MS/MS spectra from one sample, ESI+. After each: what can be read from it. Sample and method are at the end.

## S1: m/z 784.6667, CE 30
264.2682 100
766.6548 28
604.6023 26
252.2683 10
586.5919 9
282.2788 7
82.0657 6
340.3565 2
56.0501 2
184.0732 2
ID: hexosylceramide; HexCer 18:1;O2/22:0; C46H89NO8; [M+H]+.
Annotated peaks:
  82.0657 C5H8N+

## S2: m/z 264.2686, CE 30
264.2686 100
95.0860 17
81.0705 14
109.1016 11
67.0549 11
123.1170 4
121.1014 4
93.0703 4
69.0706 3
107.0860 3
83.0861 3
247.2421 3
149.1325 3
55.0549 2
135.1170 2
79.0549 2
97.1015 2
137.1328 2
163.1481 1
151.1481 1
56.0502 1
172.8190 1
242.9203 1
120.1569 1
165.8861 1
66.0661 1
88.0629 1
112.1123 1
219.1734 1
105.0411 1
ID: The ion is C18H34N+.
Annotated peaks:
  55.0549 C4H7+
  56.0502 C3H6N+
  67.0549 C5H7+ (C13H27N lost)
  69.0706 C5H9+ (C13H25N lost)
  79.0549 C6H7+ (C12H27N lost)
  81.0705 C6H9+ (C12H25N lost)
  83.0861 C6H11+ (C12H23N lost)
  93.0703 C7H9+ (C11H25N lost)
  95.0860 C7H11+ (C11H23N lost)
  97.1015 C7H13+ (C11H21N lost)
  107.0860 C8H11+ (C10H23N lost)
  109.1016 C8H13+ (C10H21N lost)
  112.1123 C7H14N+ (C11H20 lost)
  121.1014 C9H13+ (C9H21N lost)
  123.1170 C9H15+ (C9H19N lost)
  135.1170 C10H15+ (C8H19N lost)
  137.1328 C10H17+ (C8H17N lost)
  149.1325 C11H17+ (C7H17N lost)
  151.1481 C11H19+ (C7H15N lost)
  163.1481 C12H19+ (C6H15N lost)
  247.2421 C18H31+ (NH3 lost)
  264.2686 precursor

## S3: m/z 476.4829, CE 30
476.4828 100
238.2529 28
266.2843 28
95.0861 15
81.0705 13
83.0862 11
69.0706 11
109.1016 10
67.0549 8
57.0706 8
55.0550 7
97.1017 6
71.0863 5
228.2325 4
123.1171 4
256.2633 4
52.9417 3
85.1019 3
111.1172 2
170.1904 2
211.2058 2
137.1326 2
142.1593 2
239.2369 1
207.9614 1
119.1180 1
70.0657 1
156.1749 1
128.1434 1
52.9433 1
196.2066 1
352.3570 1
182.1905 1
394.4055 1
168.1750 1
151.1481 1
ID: The ion is C32H62NO+.
Annotated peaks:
  55.0550 C4H7+
  57.0706 C4H9+
  67.0549 C5H7+
  69.0706 C5H9+
  71.0863 C5H11+
  81.0705 C6H9+
  83.0862 C6H11+
  85.1019 C6H13+
  95.0861 C7H11+
  97.1017 C7H13+
  109.1016 C8H13+
  111.1172 C8H15+
  123.1171 C9H15+
  137.1326 C10H17+
  142.1593 C9H20N+
  170.1904 C11H24N+
  211.2058 C14H27O+
  228.2325 C14H30NO+
  238.2529 C16H32N+
  239.2369 C16H31O+
  266.2843 C18H36N+
  476.4828 precursor

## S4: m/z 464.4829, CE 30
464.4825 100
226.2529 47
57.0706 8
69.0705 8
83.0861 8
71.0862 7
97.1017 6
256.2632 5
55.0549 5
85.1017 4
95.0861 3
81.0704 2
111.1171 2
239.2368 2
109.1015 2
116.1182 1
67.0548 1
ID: The ion is C31H62NO+.
Annotated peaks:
  55.0549 C4H7+
  57.0706 C4H9+
  69.0705 C5H9+
  71.0862 C5H11+
  81.0704 C6H9+
  83.0861 C6H11+
  85.1017 C6H13+
  95.0861 C7H11+
  97.1017 C7H13+
  109.1015 C8H13+
  111.1171 C8H15+
  226.2529 C15H32N+
  464.4825 precursor

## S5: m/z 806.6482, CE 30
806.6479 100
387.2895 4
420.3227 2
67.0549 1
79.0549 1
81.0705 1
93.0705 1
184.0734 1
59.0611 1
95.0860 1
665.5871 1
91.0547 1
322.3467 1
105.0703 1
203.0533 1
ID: Lipid HexCer 40:1;O2 (C46H89NO8, [M+Na]+); chains and positions are not fixed. This ion alone may not settle the call.
Annotated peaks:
  67.0549 C5H7+
  79.0549 C6H7+
  81.0705 C6H9+
  91.0547 C7H7+
  93.0705 C7H9+
  95.0860 C7H11+
  105.0703 C8H9+
  203.0533 C6H12NaO6+
  806.6479 precursor

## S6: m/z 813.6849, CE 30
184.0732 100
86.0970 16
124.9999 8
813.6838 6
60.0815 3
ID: Level 3: SM 42:2;O2 | C47H93N2O6P | [M+H]+.
Annotated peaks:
  86.0970 C5H12N+
  124.9999 C2H6O4P+
  184.0732 C5H15NO4P+
  813.6838 precursor

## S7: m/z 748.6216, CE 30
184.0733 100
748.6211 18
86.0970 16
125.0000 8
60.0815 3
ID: Lipid: PC O-34:0 (C42H86NO7P, [M+H]+).
Annotated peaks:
  86.0970 C5H12N+
  125.0000 C2H6O4P+
  184.0733 C5H15NO4P+
  748.6211 precursor

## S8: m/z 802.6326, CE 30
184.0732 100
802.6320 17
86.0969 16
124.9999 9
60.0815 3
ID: [M+H]+ of PC 37:1, C45H88NO8P (rule-based lipid annotation).
Annotated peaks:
  86.0969 C5H12N+
  124.9999 C2H6O4P+
  184.0732 C5H15NO4P+
  802.6320 precursor
